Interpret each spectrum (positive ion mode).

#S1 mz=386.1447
103.039	39 (C4H7O3+)
117.055	100 (C5H9O3+)
127.075	11 (C7H11O2+)
203.107	10 (C13H15O2+)
215.107	9 (C14H15O2+)
227.107	10 (C15H15O2+)
231.102	11 (C14H15O3+)
241.123	11 (C16H17O2+)
243.138	10 (C16H19O2+)
245.118	14 (C15H17O3+)
259.097	12 (C15H15O4+)
259.133	13 (C16H19O3+)
273.113	12 (C16H17O4+)
277.108	9 (C15H17O5+)
287.092	10 (C16H15O5+ loss of CH9NO4)
287.128	26
291.124	11 (C16H19O5+ loss of CH5NO4)
305.103	22 (C16H17O6+ loss of CH7NO3)
305.139	30
315.123	18
323.113	23 (C16H19O7+ loss of CH5NO2)
323.150	16
333.097	18 (C17H17O7+ loss of 2 H2O + NH3)
333.134	43
351.108	35 (C17H19O8+ loss of H2O + NH3)
351.145	59
369.118	20 (C17H21O9+ loss of NH3)
369.156	27
Interpretation: C17H24NO9+; most likely C17H20O9 as [M+NH4]+. No structure assigned. Confidence 0.95. RT 4.2 min.

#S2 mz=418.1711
111.044	35 (C6H7O2+)
129.055	31 (C6H9O3+)
169.086	47 (C9H13O3+)
201.112	48 (C10H17O4+)
217.087	23 (C13H13O3+)
226.957	29
231.102	28
245.118	25 (C15H17O3+)
259.097	30 (C15H15O4+)
273.112	29 (C16H17O4+)
277.107	36 (C15H17O5+)
287.092	22 (C16H15O5+)
291.123	39 (C16H19O5+)
301.107	25 (C17H17O5+)
301.144	22
305.102	38 (C16H17O6+)
319.118	66 (C17H19O6+ loss of CH9NO4)
319.154	24
323.113	40 (C16H19O7+ loss of C2H9NO3)
337.128	88 (C17H21O7+ loss of CH7NO3)
347.112	43 (C18H19O7+ loss of H9NO3)
347.150	35
351.108	26 (C17H19O8+ loss of CH9NO2)
355.139	43 (C17H23O8+ loss of CH5NO2)
365.123	95 (C18H21O8+ loss of 2 H2O + NH3)
365.161	42
383.134	100 (C18H23O9+ loss of H2O + NH3)
401.142	22
Interpretation: C18H28NO10+; most likely C18H24O10 as [M+NH4]+. No structure assigned. Confidence 0.95. RT 4.3 min.

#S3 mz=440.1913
93.070	41 (C7H9+)
135.081	32 (C9H11O+)
253.123	23
271.133	20 (C17H19O3+)
285.112	21
295.133	25 (C19H19O3+)
297.148	22 (C19H21O3+)
299.092	20
299.128	27 (C18H19O4+)
313.107	27 (C18H17O5+)
313.143	42 (C19H21O4+)
323.127	22 (C20H19O4+)
327.123	22 (C19H19O5+)
331.118	23 (C18H19O6+)
341.101	27 (C19H17O6+ loss of C2H13NO3)
341.138	57 (C20H21O5+ loss of CH9NO4)
345.134	22 (C19H21O6+ loss of C2H9NO3)
359.112	54 (C19H19O7+ loss of C2H11NO2)
359.150	63 (C20H23O6+ loss of CH7NO3)
369.134	36 (C21H21O6+ loss of H9NO3)
377.123	43 (C19H21O8+ loss of C2H9NO)
377.161	31
387.106	40
387.144	74 (C21H23O7+ loss of 2 H2O + NH3)
405.116	71
405.156	100 (C21H25O8+ loss of H2O + NH3)
423.126	50
423.176	55
Interpretation: C21H30NO9+; most likely C21H26O9 as [M+NH4]+. No structure assigned. Confidence 0.92. RT 4.3 min.

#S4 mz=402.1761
215.107	21 (C14H15O2+)
229.123	19 (C15H17O2+)
233.117	16 (C14H17O3+)
243.102	24 (C15H15O3+)
247.097	19
257.117	24 (C16H17O3+)
261.113	27 (C15H17O4+)
275.092	19 (C15H15O5+)
275.128	30 (C16H19O4+)
285.113	21 (C17H17O4+)
289.107	28 (C16H17O5+)
293.139	18 (C16H21O5+)
303.123	56 (C17H19O5+ loss of CH9NO4)
303.159	17
307.118	31 (C16H19O6+ loss of C2H9NO3)
321.097	26 (C16H17O7+ loss of C2H11NO2)
321.134	70 (C17H21O6+ loss of CH7NO3)
325.128	17 (C16H21O7+ loss of C2H7NO2)
331.118	37 (C18H19O6+ loss of H9NO3)
331.155	22
335.113	19 (C17H19O7+ loss of CH9NO2)
339.107	23 (C16H19O8+ loss of C2H9NO)
339.144	41 (C17H23O7+ loss of CH5NO2)
349.128	81 (C18H21O7+ loss of 2 H2O + NH3)
349.165	24
367.101	29
367.139	100 (C18H23O8+ loss of H2O + NH3)
385.149	38 (C18H25O9+ loss of NH3)
Interpretation: C18H28NO9+; most likely C18H24O9 as [M+NH4]+. No structure assigned. Confidence 0.99. RT 4.4 min.

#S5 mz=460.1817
89.060	55 (C4H9O2+)
99.044	75 (C5H7O2+)
103.039	100 (C4H7O3+)
117.055	19 (C5H9O3+)
133.086	34 (C6H13O3+)
231.102	17 (C14H15O3+)
255.103	17
259.097	15
297.112	15 (C18H17O4+)
301.107	22 (C17H17O5+)
315.123	25 (C18H19O5+)
319.118	21 (C17H19O6+)
329.102	18 (C18H17O6+)
333.097	15 (C17H17O7+)
333.134	28 (C18H21O6+)
343.117	24 (C19H19O6+)
347.113	24 (C18H19O7+)
361.128	47 (C19H21O7+ loss of CH9NO4)
361.166	18
365.123	27 (C18H21O8+ loss of C2H9NO3)
379.101	18
379.139	50 (C19H23O8+ loss of CH7NO3)
389.122	30 (C20H21O8+ loss of H9NO3)
389.161	20
397.149	23 (C19H25O9+ loss of CH5NO2)
407.133	64 (C20H23O9+ loss of 2 H2O + NH3)
425.145	57 (C20H25O10+ loss of H2O + NH3)
443.156	18 (C20H27O11+ loss of NH3)
Interpretation: C20H30NO11+; most likely C20H26O11 as [M+NH4]+. No structure assigned. Confidence 0.94. RT 4.1 min.

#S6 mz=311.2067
81.070	51 (C6H9+)
83.086	11 (C6H11+)
87.044	35 (C4H7O2+)
89.060	100 (C4H9O2+)
99.081	99 (C6H11O+)
107.070	11 (C4H11O3+)
133.086	79 (C6H13O3+)
143.107	75 (C8H15O2+)
145.101	11 (C11H13+)
151.097	23 (C6H15O4+)
161.096	11 (C11H13O+)
173.096	12
177.091	11
187.112	10
187.133	10
191.107	11
201.091	10
205.086	12
219.101	11
229.123	12
247.095	13
265.105	11
275.129	12
276.125	11
293.147	22
293.196	10 (C14H29O6+ loss of H2O)
294.133	28
311.206	59 (C14H31O7+ precursor)
Interpretation: C14H31O7+; most likely C14H30O7 as [M+H]+. No structure assigned. Confidence 0.99. RT 4.2 min.

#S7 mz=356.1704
99.044	25 (C5H7O2+)
131.107	43 (C7H15O2+)
187.112	14 (C13H15O+)
203.107	16 (C13H15O2+)
207.159	71
215.107	20 (C14H15O2+)
229.122	27 (C15H17O2+)
231.138	16 (C15H19O2+)
233.117	18 (C14H17O3+)
247.096	15 (C14H15O4+)
247.133	19 (C15H19O3+)
257.117	30 (C16H17O3+ loss of CH9NO4)
261.113	17 (C15H17O4+ loss of C2H9NO3)
275.092	21 (C15H15O5+ loss of C2H11NO2)
275.128	55 (C16H19O4+ loss of CH7NO3)
285.112	17 (C17H17O4+ loss of H9NO3)
293.102	26 (C15H17O6+ loss of C2H9NO)
293.139	35 (C16H21O5+ loss of CH5NO2)
303.087	15
303.123	62 (C17H19O5+ loss of 2 H2O + NH3)
303.159	25
321.097	46
321.134	100 (C17H21O6+ loss of H2O + NH3)
321.170	24
338.125	21
339.107	33
339.145	79 (C17H23O7+ loss of NH3)
356.175	29
Interpretation: Ion formula C17H26NO7+; adduct and structure open. Confidence 1.00. RT 4.3 min.

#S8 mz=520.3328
87.044	10 (C4H7O2+)
89.060	100 (C4H9O2+)
117.091	1
131.070	3 (C6H11O3+)
133.086	68 (C6H13O3+)
175.097	2 (C8H15O4+)
177.112	18 (C8H17O4+)
221.139	3 (C10H21O5+)
283.176	2
415.255	1
459.280	1
503.307	10 (C22H47O12+ loss of NH3)
Interpretation: Neutral formula C22H46O12 ([M+NH4]+); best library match undecaethylene glycol, SMILES OCCOCCOCCOCCOCCOCCOCCOCCOCCOCCOCCO. RT 4.3 min.

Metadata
Source given for the study: environmental samples
Instrument: Q Exactive
Study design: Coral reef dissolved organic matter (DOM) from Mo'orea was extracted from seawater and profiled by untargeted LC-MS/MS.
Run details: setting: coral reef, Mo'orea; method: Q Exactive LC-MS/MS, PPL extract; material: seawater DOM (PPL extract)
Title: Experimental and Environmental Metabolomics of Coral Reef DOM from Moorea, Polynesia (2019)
